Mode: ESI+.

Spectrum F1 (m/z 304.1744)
89.0595 51% = C4H9O2+, 113.0594 22% = C6H9O2+ (loss of C8H17NO4), 127.0751 4%, 133.0855 55% = C6H13O3+ (loss of C8H13NO3), 199.0961 6% = C10H15O4+ (loss of C4H11NO2), 259.1431 4%, 287.1478 100% = C14H23O6+ (loss of NH3)
Ion formula C14H26NO6+; adduct and structure open. Observed at 194 s.

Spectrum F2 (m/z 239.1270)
105.0333 100% = C7H5O+ (loss of C6H14O3), 123.0800 3%, 163.0750 93% = C10H11O2+ (loss of C3H8O2)
Likely formula C13H18O4 ([M+H]+, ion C13H19O4+). Likely class: Benzene and substituted derivatives. Observed at 200 s.

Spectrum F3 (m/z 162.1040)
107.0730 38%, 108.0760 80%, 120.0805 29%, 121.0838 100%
Not annotated. Observed at 209 s.

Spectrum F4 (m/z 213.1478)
81.0698 4% = C6H9+ (loss of C6H12O3), 83.0854 10% = C6H11+ (loss of C6H10O3), 85.0646 8% = C5H9O+ (loss of C7H12O2), 88.0755 3%, 93.0697 9% = C7H9+ (loss of C5H12O3), 95.0853 8% = C7H11+ (loss of C5H10O3), 107.0852 14% = C8H11+ (loss of C4H10O3), 109.1009 30% = C8H13+ (loss of C4H8O3), 111.0801 19% = C7H11O+ (loss of C5H10O2), 119.0852 18% = C9H11+ (loss of C3H10O3), 121.1008 61% = C9H13+ (loss of C3H8O3), 125.1323 4% = C9H17+ (loss of C3H4O3), 135.1164 18% = C10H15+ (loss of C2H6O3), 137.0957 100% = C9H13O+ (loss of C3H8O2), 139.0748 6% = C8H11O2+ (loss of C4H10O), 149.1321 48% = C11H17+ (loss of CH2O2 + H2O), 153.0906 17% = C9H13O2+ (loss of C3H8O), 153.1270 9% = C10H17O+ (loss of C2H4O2), 155.1060 5% = C9H15O2+ (loss of C3H6O), 159.1164 9% = C12H15+ (loss of 3 H2O), 163.0748 3%, 167.1428 5% = C11H19O+ (loss of CH2O2), 177.1269 45% = C12H17O+ (loss of 2 H2O), 181.0854 21%, 195.1374 58% = C12H19O2+ (loss of H2O)
Ion formula C12H21O3+; adduct and structure open. Observed at 189 s.

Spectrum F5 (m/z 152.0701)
79.0180 13% = C5H3O+ (loss of C3H7NO), 82.0651 4% = C5H8N+ (loss of C3H2O2), 87.0039 4%, 88.0042 33%, 88.0231 30%, 88.8775 3%, 96.0441 8% = C5H6NO+ (loss of C3H4O), 97.0094 15%, 97.0285 14% = C5H5O2+ (loss of C3H5N), 100.0138 4%, 101.0251 4%, 106.0651 7% = C7H8N+ (loss of CH2O2), 107.0491 14% = C7H7O+ (loss of CH3NO), 107.9596 30%, 108.0807 7% = C7H10N+ (loss of CO2), 108.0884 6%, 109.0646 14% = C7H9O+ (loss of HNCO), 110.0600 18% = C6H8NO+ (loss of C2H2O), 111.0197 3%, 115.9638 7%, 120.0442 39% = C7H6NO+ (loss of CH4O), 124.0753 8% = C7H10NO+ (loss of CO), 124.0869 4%, 124.1118 4%, 127.1421 4%, 129.0201 8%, 134.0600 35% = C8H8NO+ (loss of H2O), 136.9174 4%, 137.0468 34% = C7H7NO2+•, 152.0707 100% = precursor
Ion formula C8H10NO2+; adduct and structure open. May be an in-source fragment. Observed at 222 s.

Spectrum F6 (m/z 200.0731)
91.0540 44% = C7H7+ (loss of C2H7NO2S), 95.0488 4% = C6H7O+ (loss of C3H7NOS), 96.0442 3%, 109.0646 51% = C7H9O+ (loss of C2H5NOS), 119.0601 16%, 124.0515 9%, 128.9502 4%, 131.0487 11% = C9H7O+ (loss of H7NOS), 146.9608 3%, 155.0158 100% = C7H7O2S+ (loss of C2H7N), 158.0959 4%, 200.0713 9% = precursor
Ion formula C9H14NO2S+; adduct and structure open. Likely class: Benzene and substituted derivatives. Observed at 196 s.

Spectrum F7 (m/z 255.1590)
83.0855 19% = C6H11+ (loss of C8H12O4), 86.0964 3%, 91.0541 3%, 93.0697 16% = C7H9+ (loss of C7H14O4), 95.0853 7% = C7H11+ (loss of C7H12O4), 109.1010 5% = C8H13+ (loss of C6H10O4), 111.0802 30% = C7H11O+ (loss of C7H12O3), 115.0388 25% = C5H7O3+ (loss of C9H16O), 121.1012 4% = C9H13+ (loss of C5H10O4), 123.0799 3%, 125.0958 22% = C8H13O+ (loss of C6H10O3), 139.0751 100% = C8H11O2+ (loss of C6H12O2), 143.1064 19% = C8H15O2+ (loss of C6H8O2), 149.1325 4%, 153.0907 29% = C9H13O2+ (loss of C5H10O2), 167.0699 7% = C9H11O3+ (loss of C5H12O), 171.1013 90% = C9H15O3+ (loss of C5H8O), 195.1375 32% = C12H19O2+ (loss of C2H4O2), 199.0961 76% = C10H15O4+ (loss of C4H8), 227.1643 15% = C13H23O3+ (loss of CO)
Ion formula C14H23O4+; adduct and structure open. Observed at 228 s.

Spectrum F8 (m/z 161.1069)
106.0649 6% = C7H8N+ (loss of C3H5N), 107.0727 98% = C7H9N+•, 120.0805 100% = C8H10N+ (loss of C2H3N), 161.1070 89% = precursor
Ion formula C10H13N2+; adduct and structure open. Likely class: Organonitrogen compounds. Observed at 215 s.

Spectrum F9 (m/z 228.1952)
79.0542 5% = C6H7+ (loss of C7H19NO2), 81.0698 41% = C6H9+ (loss of C7H17NO2), 83.0854 37% = C6H11+ (loss of C7H15NO2), 85.0646 6% = C5H9O+ (loss of C8H17NO), 91.0540 6% = C7H7+ (loss of C6H19NO2), 93.0696 13% = C7H9+ (loss of C6H17NO2), 95.0852 100% = C7H11+ (loss of C6H15NO2), 97.0645 9% = C6H9O+ (loss of C7H17NO), 97.1009 29% = C7H13+ (loss of C6H13NO2), 99.0801 3%, 105.0695 7% = C8H9+ (loss of C5H17NO2), 107.0852 8% = C8H11+ (loss of C5H15NO2), 109.1009 66% = C8H13+ (loss of C5H13NO2), 111.0801 11% = C7H11O+ (loss of C6H15NO), 111.1164 5% = C8H15+ (loss of C5H11NO2), 119.0852 19% = C9H11+ (loss of C4H15NO2), 121.1008 6% = C9H13+ (loss of C4H13NO2), 123.0800 6% = C8H11O+ (loss of C5H15NO), 123.1164 9% = C9H15+ (loss of C4H11NO2), 125.0957 3%, 129.0905 3%, 133.1007 23% = C10H13+ (loss of C3H13NO2), 135.1163 7% = C10H15+ (loss of C3H11NO2), 137.0956 9%, 147.1163 13% = C11H15+ (loss of C2H11NO2), 149.1321 8% = C11H17+ (loss of C2H9NO2), 151.1114 4% = C10H15O+ (loss of C3H11NO), 151.1477 12% = C11H19+ (loss of C2H7NO2), 175.1476 76% = C13H19+ (loss of 2 H2O + NH3), 193.1580 32% = C13H21O+ (loss of H2O + NH3), 210.1846 4%, 211.1686 10% = C13H23O2+ (loss of NH3), 228.1952 14% = precursor
Ion formula C13H26NO2+; adduct and structure open. Likely class: Fatty Acyls. Observed at 226 s.

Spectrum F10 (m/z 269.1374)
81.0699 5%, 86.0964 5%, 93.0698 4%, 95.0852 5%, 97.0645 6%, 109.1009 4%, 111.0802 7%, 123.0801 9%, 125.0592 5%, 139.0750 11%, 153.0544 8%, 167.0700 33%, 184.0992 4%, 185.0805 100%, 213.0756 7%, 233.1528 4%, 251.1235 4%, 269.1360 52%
Unassigned. Observed at 216 s.

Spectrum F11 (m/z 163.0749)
93.0696 3%, 105.0333 100% = C7H5O+ (loss of C3H6O), 107.0490 32% = C7H7O+ (loss of C3H4O), 107.0853 6% = C8H11+ (loss of C2O2), 121.1008 5%, 122.0874 3%, 135.0802 22% = C9H11O+ (loss of CO), 163.0751 32% = precursor
Ion formula C10H11O2+; adduct and structure open. Observed at 211 s.

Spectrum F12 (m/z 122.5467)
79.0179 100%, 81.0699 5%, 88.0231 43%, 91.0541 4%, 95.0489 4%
No confident match or formula. Observed at 223 s.

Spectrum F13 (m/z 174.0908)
86.0962 3%, 91.0539 3% = C7H7+ (loss of C4H5NO), 96.0442 37% = C5H6NO+ (loss of C6H6), 114.0544 1%, 128.0699 1%, 132.0802 3% = C9H10N+ (loss of C2H2O), 146.0600 1%, 146.0957 6% = C10H12N+ (loss of CO), 174.0907 100% = precursor
Ion formula C11H12NO+; adduct and structure open. Observed at 218 s.

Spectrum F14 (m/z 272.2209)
100.0754 80% = C5H10NO+ (loss of C10H20O2), 160.0965 100% = C7H14NO3+ (loss of C8H16), 231.1098 3%, 272.2214 71% = precursor
Likely formula C15H29NO3 ([M+H]+, ion C15H30NO3+). Observed at 202 s.

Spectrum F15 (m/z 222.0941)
119.0487 1%, 146.0595 2% = C9H8NO+ (loss of C3H8S), 147.0676 7% = C9H9NO+•, 174.0910 4% = C11H12NO+ (loss of CH4S), 178.1223 1% = C11H16NO+ (loss of CS), 179.0396 28% = C9H9NOS+•, 180.0474 15% = C9H10NOS+ (loss of C3H6), 181.1051 4%, 189.1145 8% = C12H15NO+•, 207.0704 1%, 222.0942 100% = precursor
Likely formula C12H15NOS ([M+H]+, ion C12H16NOS+). Observed at 221 s.

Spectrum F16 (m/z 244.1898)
81.0698 8% = C6H9+ (loss of C7H17NO3), 83.0854 7% = C6H11+ (loss of C7H15NO3), 93.0696 3%, 95.0852 7% = C7H11+ (loss of C6H15NO3), 97.1009 5% = C7H13+ (loss of C6H13NO3), 107.0852 6% = C8H11+ (loss of C5H15NO3), 121.1008 6% = C9H13+ (loss of C4H13NO3), 163.1476 16% = C12H19+ (loss of CH7NO3), 173.1320 5% = C13H17+ (loss of H9NO3), 180.1741 31% = C12H22N+ (loss of CH2O2 + H2O), 181.1581 6% = C12H21O+ (loss of CH5NO2), 198.1845 5% = C12H24NO+ (loss of CH2O2), 208.1689 7% = C13H22NO+ (loss of 2 H2O), 226.1796 100% = C13H24NO2+ (loss of H2O)
Likely formula C13H25NO3 ([M+H]+, ion C13H26NO3+). Likely class: Fatty Acyls. Observed at 204 s.
Candidates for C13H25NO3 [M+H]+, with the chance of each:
0.21 13-amino-13-oxotridecanoic acid, NC(=O)CCCCCCCCCCCC(=O)O (in silico)
0.79 not listed

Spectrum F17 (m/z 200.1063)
91.0541 28% = C7H7+ (loss of C6H7NO), 96.0442 5% = C5H6NO+ (loss of C8H8), 103.0542 3% = C8H7+ (loss of C5H7NO), 105.0697 62% = C8H9+ (loss of C5H5NO), 122.0597 8% = C7H8NO+ (loss of C6H6), 128.9508 3%, 131.0489 21% = C9H7O+ (loss of C4H7N), 133.0647 5% = C9H9O+ (loss of C4H5N), 140.0703 9%, 146.9612 2%, 155.0160 2%, 158.0961 4% = C11H12N+ (loss of C2H2O), 172.1116 4% = C12H14N+ (loss of CO), 182.0953 2%, 200.1060 100% = precursor
Ion formula C13H14NO+; adduct and structure open. Observed at 212 s.

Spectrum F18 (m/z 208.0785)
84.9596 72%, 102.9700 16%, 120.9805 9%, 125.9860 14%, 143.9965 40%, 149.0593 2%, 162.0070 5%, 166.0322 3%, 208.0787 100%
No annotation. Observed at 232 s.

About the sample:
Organism: Homo sapiens
Instrument: Q Exactive
Study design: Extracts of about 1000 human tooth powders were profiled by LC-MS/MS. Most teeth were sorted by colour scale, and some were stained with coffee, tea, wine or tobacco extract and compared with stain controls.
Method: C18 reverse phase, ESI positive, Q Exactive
Extract: methanol-water (1:1)
Clinical group: no disease reported
Material: tooth powder
Dataset: phase2 1000 teeth
Tags: Teeth, Stains
